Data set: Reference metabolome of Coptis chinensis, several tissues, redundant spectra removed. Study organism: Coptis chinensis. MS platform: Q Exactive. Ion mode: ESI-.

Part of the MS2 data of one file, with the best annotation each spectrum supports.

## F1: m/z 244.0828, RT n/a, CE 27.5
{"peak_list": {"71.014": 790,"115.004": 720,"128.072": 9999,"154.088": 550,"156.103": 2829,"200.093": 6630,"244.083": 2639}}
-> Composition C10H14NO6-; not identified further. Class: Carboxylic acids and derivatives.
Assigned peaks: m/z 244.083 precursor | m/z 200.093 C9H14NO4- | m/z 156.103 C8H14NO2- | m/z 154.088 C8H12NO2- | m/z 128.072 C6H10NO2- | m/z 115.004 C4H3O4- | m/z 71.014 C3H3O2-

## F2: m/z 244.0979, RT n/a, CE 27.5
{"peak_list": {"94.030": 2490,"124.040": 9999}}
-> Composition C14H14NO3-; not identified further.
Assigned peaks: m/z 124.040 C6H6NO2- | m/z 94.030 C5H4NO-

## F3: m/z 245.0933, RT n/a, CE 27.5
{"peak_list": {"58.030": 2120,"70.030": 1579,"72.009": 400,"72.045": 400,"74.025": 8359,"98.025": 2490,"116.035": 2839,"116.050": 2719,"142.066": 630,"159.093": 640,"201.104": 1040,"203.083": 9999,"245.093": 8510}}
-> Level 2: N-Acetyltryptophan | C13H14N2O3 | [M-H]- | CC(=O)NC(Cc1c[nH]c2ccccc12)C(=O)O. Class: Organic acids and derivatives > Carboxylic acids and derivatives.
Assigned peaks: m/z 245.093 precursor | m/z 203.083 C11H11N2O2- | m/z 201.104 C12H13N2O- | m/z 159.093 C10H11N2- | m/z 142.066 C10H8N- | m/z 116.050 C8H6N- (piece *c1c[nH]c2ccccc12) | m/z 116.035 C4H6NO3- (piece *C(NC(C)=O)C(=O)O) | m/z 98.025 C4H4NO2- | m/z 74.025 C2H4NO2- glycinate | m/z 72.045 C3H6NO- | m/z 72.009 C2H2NO2- | m/z 70.030 C3H4NO- | m/z 58.030 C2H4NO-

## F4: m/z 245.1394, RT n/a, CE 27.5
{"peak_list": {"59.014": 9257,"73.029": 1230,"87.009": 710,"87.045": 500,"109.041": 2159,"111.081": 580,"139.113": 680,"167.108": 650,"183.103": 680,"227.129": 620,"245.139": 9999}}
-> Composition C12H21O5-; not identified further.
Assigned peaks: m/z 245.139 precursor | m/z 227.129 C12H19O4- | m/z 183.103 C10H15O3- | m/z 167.108 C10H15O2- | m/z 139.113 C9H15O- | m/z 111.081 C7H11O- | m/z 87.045 C4H7O2- | m/z 87.009 C3H3O3- | m/z 73.029 C3H5O2- | m/z 59.014 C2H3O2-

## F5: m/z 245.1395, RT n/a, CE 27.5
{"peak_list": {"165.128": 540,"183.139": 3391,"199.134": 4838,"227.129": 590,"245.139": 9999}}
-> Composition C12H21O5-; not identified further.
Assigned peaks: m/z 245.139 precursor | m/z 227.129 C12H19O4- | m/z 199.134 C11H19O3- | m/z 183.139 C11H19O2- | m/z 165.128 C11H17O-

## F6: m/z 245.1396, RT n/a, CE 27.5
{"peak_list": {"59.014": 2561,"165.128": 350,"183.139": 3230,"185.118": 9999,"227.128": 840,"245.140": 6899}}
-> Composition C12H21O5-; not identified further.
Assigned peaks: m/z 245.140 precursor | m/z 227.128 C12H19O4- | m/z 185.118 C10H17O3- | m/z 183.139 C11H19O2- | m/z 59.014 C2H3O2-

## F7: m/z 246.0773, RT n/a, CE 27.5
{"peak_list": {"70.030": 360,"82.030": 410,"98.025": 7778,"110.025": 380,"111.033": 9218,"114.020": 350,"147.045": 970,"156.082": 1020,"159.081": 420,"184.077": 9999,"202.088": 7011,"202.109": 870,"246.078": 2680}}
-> Composition C13H12NO4-; not identified further.
Assigned peaks: m/z 246.078 precursor | m/z 202.088 C12H12NO2- | m/z 184.077 C12H10NO- | m/z 159.081 C11H11O- | m/z 156.082 C11H10N- | m/z 147.045 C9H7O2- | m/z 111.033 C5H5NO2-• | m/z 98.025 C4H4NO2- | m/z 82.030 C4H4NO-

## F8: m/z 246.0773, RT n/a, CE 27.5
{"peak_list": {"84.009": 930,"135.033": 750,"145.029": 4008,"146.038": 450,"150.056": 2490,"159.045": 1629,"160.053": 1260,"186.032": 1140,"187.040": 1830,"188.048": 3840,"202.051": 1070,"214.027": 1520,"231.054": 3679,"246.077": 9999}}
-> Composition C13H12NO4-; not identified further. Class: Phenols.
Assigned peaks: m/z 246.077 precursor | m/z 231.054 C12H9NO4-• | m/z 202.051 C11H8NO3- | m/z 188.048 C11H8O3-• | m/z 187.040 C11H7O3- | m/z 186.032 C11H6O3-• | m/z 160.053 C10H8O2-• | m/z 159.045 C10H7O2- | m/z 150.056 C8H8NO2- | m/z 146.038 C9H6O2-• | m/z 145.029 C9H5O2- | m/z 135.033 C7H5NO2-• | m/z 84.009 C3H2NO2-

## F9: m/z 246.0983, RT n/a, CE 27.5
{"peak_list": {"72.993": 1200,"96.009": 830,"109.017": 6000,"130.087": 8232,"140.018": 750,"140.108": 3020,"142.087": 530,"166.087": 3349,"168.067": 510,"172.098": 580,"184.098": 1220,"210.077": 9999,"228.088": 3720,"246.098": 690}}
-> C10H16NO6-; most likely C10H17NO6 as [M-H]-. No structure assigned. Class: Carboxylic acids and derivatives.
Possible structures for C10H17NO6 [M-H]- (probability): 0.23 CCC(C)C(NC(=O)CC(O)C(=O)O)C(=O)O | 0.05 CCC(C)C(NC(=O)C(O)CC(=O)O)C(=O)O (in silico) | 0.72 not listed
Assigned peaks: m/z 246.098 precursor | m/z 228.088 C10H14NO5- | m/z 210.077 C10H12NO4- | m/z 184.098 C9H14NO3- | m/z 172.098 C8H14NO3- | m/z 168.067 C8H10NO3- | m/z 166.087 C9H12NO2- | m/z 142.087 C7H12NO2- | m/z 140.108 C8H14NO- | m/z 130.087 C6H12NO2- | m/z 109.017 C5H3NO2-• | m/z 96.009 C4H2NO2- | m/z 72.993 C2HO3-

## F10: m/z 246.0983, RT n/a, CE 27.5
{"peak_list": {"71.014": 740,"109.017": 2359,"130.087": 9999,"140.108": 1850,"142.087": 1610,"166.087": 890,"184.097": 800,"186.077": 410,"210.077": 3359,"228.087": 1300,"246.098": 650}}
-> C10H16NO6-; most likely C10H17NO6 as [M-H]-. No structure assigned. Class: Carboxylic acids and derivatives.
Possible structures for C10H17NO6 [M-H]- (probability): 0.23 CCC(C)C(NC(=O)CC(O)C(=O)O)C(=O)O | 0.05 CCC(C)C(NC(=O)C(O)CC(=O)O)C(=O)O (in silico) | 0.72 not listed
Assigned peaks: m/z 246.098 precursor | m/z 228.087 C10H14NO5- | m/z 210.077 C10H12NO4- | m/z 186.077 C8H12NO4- | m/z 184.097 C9H14NO3- | m/z 166.087 C9H12NO2- | m/z 142.087 C7H12NO2- | m/z 140.108 C8H14NO- | m/z 130.087 C6H12NO2- | m/z 109.017 C5H3NO2-• | m/z 71.014 C3H3O2-

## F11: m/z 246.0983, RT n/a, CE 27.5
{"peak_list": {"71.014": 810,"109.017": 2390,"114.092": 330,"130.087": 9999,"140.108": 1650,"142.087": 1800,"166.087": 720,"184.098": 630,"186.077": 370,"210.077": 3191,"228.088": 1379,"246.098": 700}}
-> C10H16NO6-; most likely C10H17NO6 as [M-H]-. No structure assigned. Class: Carboxylic acids and derivatives.
Possible structures for C10H17NO6 [M-H]- (probability): 0.23 CCC(C)C(NC(=O)CC(O)C(=O)O)C(=O)O | 0.05 CCC(C)C(NC(=O)C(O)CC(=O)O)C(=O)O (in silico) | 0.72 not listed
Assigned peaks: m/z 246.098 precursor | m/z 228.088 C10H14NO5- | m/z 210.077 C10H12NO4- | m/z 184.098 C9H14NO3- | m/z 166.087 C9H12NO2- | m/z 142.087 C7H12NO2- | m/z 140.108 C8H14NO- | m/z 130.087 C6H12NO2- | m/z 109.017 C5H3NO2-• | m/z 71.014 C3H3O2-

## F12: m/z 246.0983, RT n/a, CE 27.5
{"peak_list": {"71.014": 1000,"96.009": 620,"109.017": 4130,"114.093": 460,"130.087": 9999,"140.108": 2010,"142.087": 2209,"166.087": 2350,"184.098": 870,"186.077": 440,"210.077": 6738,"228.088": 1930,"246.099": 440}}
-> C10H16NO6-; most likely C10H17NO6 as [M-H]-. No structure assigned. Class: Carboxylic acids and derivatives.
Possible structures for C10H17NO6 [M-H]- (probability): 0.23 CCC(C)C(NC(=O)CC(O)C(=O)O)C(=O)O | 0.05 CCC(C)C(NC(=O)C(O)CC(=O)O)C(=O)O (in silico) | 0.72 not listed
Assigned peaks: m/z 246.099 precursor | m/z 228.088 C10H14NO5- | m/z 210.077 C10H12NO4- | m/z 186.077 C8H12NO4- | m/z 184.098 C9H14NO3- | m/z 166.087 C9H12NO2- | m/z 142.087 C7H12NO2- | m/z 140.108 C8H14NO- | m/z 130.087 C6H12NO2- | m/z 114.093 C6H12NO- | m/z 109.017 C5H3NO2-• | m/z 96.009 C4H2NO2- | m/z 71.014 C3H3O2-

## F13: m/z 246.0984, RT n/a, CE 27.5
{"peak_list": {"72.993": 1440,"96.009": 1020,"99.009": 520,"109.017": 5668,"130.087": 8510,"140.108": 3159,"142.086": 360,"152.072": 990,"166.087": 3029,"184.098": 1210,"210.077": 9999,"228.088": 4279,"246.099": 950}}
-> C10H16NO6-; most likely C10H17NO6 as [M-H]-. No structure assigned. Class: Carboxylic acids and derivatives.
Possible structures for C10H17NO6 [M-H]- (probability): 0.23 CCC(C)C(NC(=O)CC(O)C(=O)O)C(=O)O | 0.05 CCC(C)C(NC(=O)C(O)CC(=O)O)C(=O)O (in silico) | 0.72 not listed
Assigned peaks: m/z 246.099 precursor | m/z 228.088 C10H14NO5- | m/z 210.077 C10H12NO4- | m/z 184.098 C9H14NO3- | m/z 166.087 C9H12NO2- | m/z 152.072 C8H10NO2- | m/z 140.108 C8H14NO- | m/z 130.087 C6H12NO2- | m/z 109.017 C5H3NO2-• | m/z 99.009 C4H3O3- | m/z 96.009 C4H2NO2- | m/z 72.993 C2HO3-

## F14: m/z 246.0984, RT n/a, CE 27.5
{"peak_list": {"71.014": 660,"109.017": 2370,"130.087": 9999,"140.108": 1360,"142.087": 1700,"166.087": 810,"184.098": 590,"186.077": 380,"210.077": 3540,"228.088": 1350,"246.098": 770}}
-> C10H16NO6-; most likely C10H17NO6 as [M-H]-. No structure assigned. Class: Carboxylic acids and derivatives.
Possible structures for C10H17NO6 [M-H]- (probability): 0.23 CCC(C)C(NC(=O)CC(O)C(=O)O)C(=O)O | 0.05 CCC(C)C(NC(=O)C(O)CC(=O)O)C(=O)O (in silico) | 0.72 not listed
Assigned peaks: m/z 246.098 precursor | m/z 228.088 C10H14NO5- | m/z 210.077 C10H12NO4- | m/z 184.098 C9H14NO3- | m/z 166.087 C9H12NO2- | m/z 142.087 C7H12NO2- | m/z 140.108 C8H14NO- | m/z 130.087 C6H12NO2- | m/z 109.017 C5H3NO2-• | m/z 71.014 C3H3O2-

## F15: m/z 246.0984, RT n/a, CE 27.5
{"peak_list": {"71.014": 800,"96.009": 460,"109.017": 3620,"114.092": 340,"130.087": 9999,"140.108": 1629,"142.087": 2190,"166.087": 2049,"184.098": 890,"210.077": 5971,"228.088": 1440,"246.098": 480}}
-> C10H16NO6-; most likely C10H17NO6 as [M-H]-. No structure assigned. Class: Carboxylic acids and derivatives.
Possible structures for C10H17NO6 [M-H]- (probability): 0.23 CCC(C)C(NC(=O)CC(O)C(=O)O)C(=O)O | 0.05 CCC(C)C(NC(=O)C(O)CC(=O)O)C(=O)O (in silico) | 0.72 not listed
Assigned peaks: m/z 246.098 precursor | m/z 228.088 C10H14NO5- | m/z 210.077 C10H12NO4- | m/z 184.098 C9H14NO3- | m/z 166.087 C9H12NO2- | m/z 142.087 C7H12NO2- | m/z 140.108 C8H14NO- | m/z 130.087 C6H12NO2- | m/z 109.017 C5H3NO2-• | m/z 96.009 C4H2NO2- | m/z 71.014 C3H3O2-

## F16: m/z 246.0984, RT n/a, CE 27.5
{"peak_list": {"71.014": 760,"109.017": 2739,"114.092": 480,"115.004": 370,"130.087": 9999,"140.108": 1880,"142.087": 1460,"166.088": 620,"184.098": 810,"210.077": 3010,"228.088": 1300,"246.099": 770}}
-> C10H16NO6-; most likely C10H17NO6 as [M-H]-. No structure assigned. Class: Carboxylic acids and derivatives.
Possible structures for C10H17NO6 [M-H]- (probability): 0.23 CCC(C)C(NC(=O)CC(O)C(=O)O)C(=O)O | 0.05 CCC(C)C(NC(=O)C(O)CC(=O)O)C(=O)O (in silico) | 0.72 not listed
Assigned peaks: m/z 246.099 precursor | m/z 228.088 C10H14NO5- | m/z 210.077 C10H12NO4- | m/z 184.098 C9H14NO3- | m/z 166.088 C9H12NO2- | m/z 142.087 C7H12NO2- | m/z 140.108 C8H14NO- | m/z 130.087 C6H12NO2- | m/z 114.092 C6H12NO- | m/z 109.017 C5H3NO2-• | m/z 71.014 C3H3O2-

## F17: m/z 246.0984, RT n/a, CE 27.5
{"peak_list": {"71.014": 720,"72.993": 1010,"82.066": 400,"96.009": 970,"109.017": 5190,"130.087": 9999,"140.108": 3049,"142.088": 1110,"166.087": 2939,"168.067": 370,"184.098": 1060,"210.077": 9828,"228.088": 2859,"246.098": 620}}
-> C10H16NO6-; most likely C10H17NO6 as [M-H]-. No structure assigned. Class: Carboxylic acids and derivatives.
Possible structures for C10H17NO6 [M-H]- (probability): 0.23 CCC(C)C(NC(=O)CC(O)C(=O)O)C(=O)O | 0.05 CCC(C)C(NC(=O)C(O)CC(=O)O)C(=O)O (in silico) | 0.72 not listed
Assigned peaks: m/z 246.098 precursor | m/z 228.088 C10H14NO5- | m/z 210.077 C10H12NO4- | m/z 184.098 C9H14NO3- | m/z 166.087 C9H12NO2- | m/z 142.088 C7H12NO2- | m/z 140.108 C8H14NO- | m/z 130.087 C6H12NO2- | m/z 109.017 C5H3NO2-• | m/z 96.009 C4H2NO2- | m/z 82.066 C5H8N- | m/z 72.993 C2HO3- | m/z 71.014 C3H3O2-

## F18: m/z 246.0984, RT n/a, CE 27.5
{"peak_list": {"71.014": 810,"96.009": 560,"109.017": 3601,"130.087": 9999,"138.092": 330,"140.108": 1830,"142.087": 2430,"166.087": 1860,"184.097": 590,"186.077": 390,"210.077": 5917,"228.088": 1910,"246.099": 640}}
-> C10H16NO6-; most likely C10H17NO6 as [M-H]-. No structure assigned.
Possible structures for C10H17NO6 [M-H]- (probability): 0.23 CCC(C)C(NC(=O)CC(O)C(=O)O)C(=O)O | 0.05 CCC(C)C(NC(=O)C(O)CC(=O)O)C(=O)O (in silico) | 0.72 not listed
Assigned peaks: m/z 246.099 precursor | m/z 228.088 C10H14NO5- | m/z 210.077 C10H12NO4- | m/z 184.097 C9H14NO3- | m/z 166.087 C9H12NO2- | m/z 142.087 C7H12NO2- | m/z 140.108 C8H14NO- | m/z 130.087 C6H12NO2- | m/z 109.017 C5H3NO2-• | m/z 96.009 C4H2NO2- | m/z 71.014 C3H3O2-

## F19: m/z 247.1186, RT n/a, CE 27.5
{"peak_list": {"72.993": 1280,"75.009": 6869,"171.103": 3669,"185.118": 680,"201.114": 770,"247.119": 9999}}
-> Composition C11H19O6-; not identified further. Class: Hydroxy acids and derivatives.
Assigned peaks: m/z 247.119 precursor | m/z 201.114 C10H17O4- | m/z 185.118 C10H17O3- | m/z 171.103 C9H15O3- | m/z 75.009 C2H3O3- | m/z 72.993 C2HO3-

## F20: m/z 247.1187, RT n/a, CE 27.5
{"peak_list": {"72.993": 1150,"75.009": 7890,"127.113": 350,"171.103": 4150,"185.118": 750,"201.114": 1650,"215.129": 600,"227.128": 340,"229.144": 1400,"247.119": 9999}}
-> Composition C11H19O6-; not identified further.
Assigned peaks: m/z 247.119 precursor | m/z 201.114 C10H17O4- | m/z 185.118 C10H17O3- | m/z 171.103 C9H15O3- | m/z 127.113 C8H15O- | m/z 75.009 C2H3O3- | m/z 72.993 C2HO3-

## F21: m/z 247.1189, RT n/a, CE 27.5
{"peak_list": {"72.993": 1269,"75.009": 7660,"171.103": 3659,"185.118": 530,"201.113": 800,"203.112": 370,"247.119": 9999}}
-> Composition C11H19O6-; not identified further. Class: Hydroxy acids and derivatives.
Assigned peaks: m/z 247.119 precursor | m/z 201.113 C10H17O4- | m/z 185.118 C10H17O3- | m/z 171.103 C9H15O3- | m/z 75.009 C2H3O3- | m/z 72.993 C2HO3-

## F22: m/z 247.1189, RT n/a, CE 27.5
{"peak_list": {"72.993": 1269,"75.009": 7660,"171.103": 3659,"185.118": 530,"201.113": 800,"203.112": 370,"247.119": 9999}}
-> Composition C11H19O6-; not identified further.
Assigned peaks: m/z 247.119 precursor | m/z 201.113 C10H17O4- | m/z 185.118 C10H17O3- | m/z 171.103 C9H15O3- | m/z 75.009 C2H3O3- | m/z 72.993 C2HO3-

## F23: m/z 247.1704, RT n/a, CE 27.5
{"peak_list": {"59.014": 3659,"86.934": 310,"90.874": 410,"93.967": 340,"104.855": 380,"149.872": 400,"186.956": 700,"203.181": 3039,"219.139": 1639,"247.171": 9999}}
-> Composition C16H23O2-; not identified further.
Assigned peaks: m/z 247.171 precursor | m/z 219.139 C14H19O2- | m/z 203.181 C15H23- | m/z 59.014 C2H3O2-

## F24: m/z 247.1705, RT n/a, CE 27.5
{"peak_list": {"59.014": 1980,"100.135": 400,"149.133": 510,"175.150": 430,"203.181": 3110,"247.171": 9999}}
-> Composition C16H23O2-; not identified further.
Assigned peaks: m/z 247.171 precursor | m/z 203.181 C15H23- | m/z 175.150 C13H19- | m/z 149.133 C11H17- | m/z 59.014 C2H3O2-

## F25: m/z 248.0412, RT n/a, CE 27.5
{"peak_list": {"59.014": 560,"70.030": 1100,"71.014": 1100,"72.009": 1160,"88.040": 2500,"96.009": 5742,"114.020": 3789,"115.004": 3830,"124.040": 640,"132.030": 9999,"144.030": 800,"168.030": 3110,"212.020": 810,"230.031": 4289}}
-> Composition C8H10NO8-; not identified further. Class: Carboxylic acids and derivatives.
Assigned peaks: m/z 230.031 C8H8NO7- | m/z 212.020 C8H6NO6- | m/z 168.030 C7H6NO4- | m/z 144.030 C5H6NO4- | m/z 132.030 C4H6NO4- | m/z 124.040 C6H6NO2- | m/z 115.004 C4H3O4- | m/z 114.020 C4H4NO3- | m/z 96.009 C4H2NO2- | m/z 88.040 C3H6NO2- | m/z 72.009 C2H2NO2- | m/z 71.014 C3H3O2- | m/z 70.030 C3H4NO- | m/z 59.014 C2H3O2-

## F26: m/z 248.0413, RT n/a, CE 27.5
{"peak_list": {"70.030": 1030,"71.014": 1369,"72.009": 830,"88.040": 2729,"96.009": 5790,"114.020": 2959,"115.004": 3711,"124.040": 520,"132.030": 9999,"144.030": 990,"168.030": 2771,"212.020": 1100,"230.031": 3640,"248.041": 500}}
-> Composition C8H10NO8-; not identified further. Class: Carboxylic acids and derivatives.
Assigned peaks: m/z 248.041 precursor | m/z 230.031 C8H8NO7- | m/z 212.020 C8H6NO6- | m/z 168.030 C7H6NO4- | m/z 144.030 C5H6NO4- | m/z 132.030 C4H6NO4- | m/z 124.040 C6H6NO2- | m/z 115.004 C4H3O4- | m/z 114.020 C4H4NO3- | m/z 96.009 C4H2NO2- | m/z 88.040 C3H6NO2- | m/z 72.009 C2H2NO2- | m/z 71.014 C3H3O2- | m/z 70.030 C3H4NO-

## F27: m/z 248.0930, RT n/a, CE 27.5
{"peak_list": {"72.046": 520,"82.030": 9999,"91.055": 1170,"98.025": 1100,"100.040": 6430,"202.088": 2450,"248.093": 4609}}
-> Composition C13H14NO4-; not identified further.
Assigned peaks: m/z 248.093 precursor | m/z 202.088 C12H12NO2- | m/z 100.040 C4H6NO2- | m/z 98.025 C4H4NO2- | m/z 91.055 C7H7- | m/z 82.030 C4H4NO- | m/z 72.046 C3H6NO-

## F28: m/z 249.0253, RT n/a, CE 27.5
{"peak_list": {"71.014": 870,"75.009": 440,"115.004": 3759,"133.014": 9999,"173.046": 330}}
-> Composition C8H9O9-; not identified further.
Assigned peaks: m/z 133.014 C4H5O5- | m/z 115.004 C4H3O4- | m/z 75.009 C2H3O3- | m/z 71.014 C3H3O2-

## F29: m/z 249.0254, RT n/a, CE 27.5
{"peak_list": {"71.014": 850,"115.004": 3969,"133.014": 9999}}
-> Composition C8H9O9-; not identified further.
Assigned peaks: m/z 133.014 C4H5O5- | m/z 115.004 C4H3O4- | m/z 71.014 C3H3O2-

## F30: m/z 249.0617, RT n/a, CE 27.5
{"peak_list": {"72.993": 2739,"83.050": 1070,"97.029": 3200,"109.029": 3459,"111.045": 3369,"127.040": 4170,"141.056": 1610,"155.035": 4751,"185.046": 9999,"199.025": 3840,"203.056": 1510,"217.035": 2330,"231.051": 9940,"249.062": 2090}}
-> Composition C9H13O8-; not identified further.
Assigned peaks: m/z 249.062 precursor | m/z 231.051 C9H11O7- | m/z 217.035 C8H9O7- | m/z 203.056 C8H11O6- | m/z 199.025 C8H7O6- | m/z 185.046 C8H9O5- | m/z 155.035 C7H7O4- | m/z 141.056 C7H9O3- | m/z 127.040 C6H7O3- | m/z 111.045 C6H7O2- | m/z 109.029 C6H5O2- | m/z 97.029 C5H5O2- | m/z 83.050 C5H7O- | m/z 72.993 C2HO3-

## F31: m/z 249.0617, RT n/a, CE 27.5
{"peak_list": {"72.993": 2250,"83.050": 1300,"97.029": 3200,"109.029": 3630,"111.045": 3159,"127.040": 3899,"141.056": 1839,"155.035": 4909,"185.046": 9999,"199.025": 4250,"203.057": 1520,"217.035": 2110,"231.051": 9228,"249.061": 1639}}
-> Composition C9H13O8-; not identified further.
Assigned peaks: m/z 249.061 precursor | m/z 231.051 C9H11O7- | m/z 217.035 C8H9O7- | m/z 203.057 C8H11O6- | m/z 199.025 C8H7O6- | m/z 185.046 C8H9O5- | m/z 155.035 C7H7O4- | m/z 141.056 C7H9O3- | m/z 127.040 C6H7O3- | m/z 111.045 C6H7O2- | m/z 109.029 C6H5O2- | m/z 97.029 C5H5O2- | m/z 83.050 C5H7O- | m/z 72.993 C2HO3-

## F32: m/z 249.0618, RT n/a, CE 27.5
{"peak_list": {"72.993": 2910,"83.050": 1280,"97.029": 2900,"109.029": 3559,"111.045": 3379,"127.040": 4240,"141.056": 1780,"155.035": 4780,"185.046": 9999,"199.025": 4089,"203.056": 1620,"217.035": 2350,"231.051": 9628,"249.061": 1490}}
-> Composition C9H13O8-; not identified further.
Assigned peaks: m/z 249.061 precursor | m/z 231.051 C9H11O7- | m/z 217.035 C8H9O7- | m/z 203.056 C8H11O6- | m/z 199.025 C8H7O6- | m/z 185.046 C8H9O5- | m/z 155.035 C7H7O4- | m/z 141.056 C7H9O3- | m/z 127.040 C6H7O3- | m/z 111.045 C6H7O2- | m/z 109.029 C6H5O2- | m/z 97.029 C5H5O2- | m/z 83.050 C5H7O- | m/z 72.993 C2HO3-

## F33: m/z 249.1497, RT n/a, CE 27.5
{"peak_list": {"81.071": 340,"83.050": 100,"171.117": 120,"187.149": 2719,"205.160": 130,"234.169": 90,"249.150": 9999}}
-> Composition C15H21O3-; not identified further. Class: Prenol lipids.
Assigned peaks: m/z 249.150 precursor | m/z 205.160 C14H21O- | m/z 187.149 C14H19- | m/z 171.117 C13H15- | m/z 81.071 C6H9-
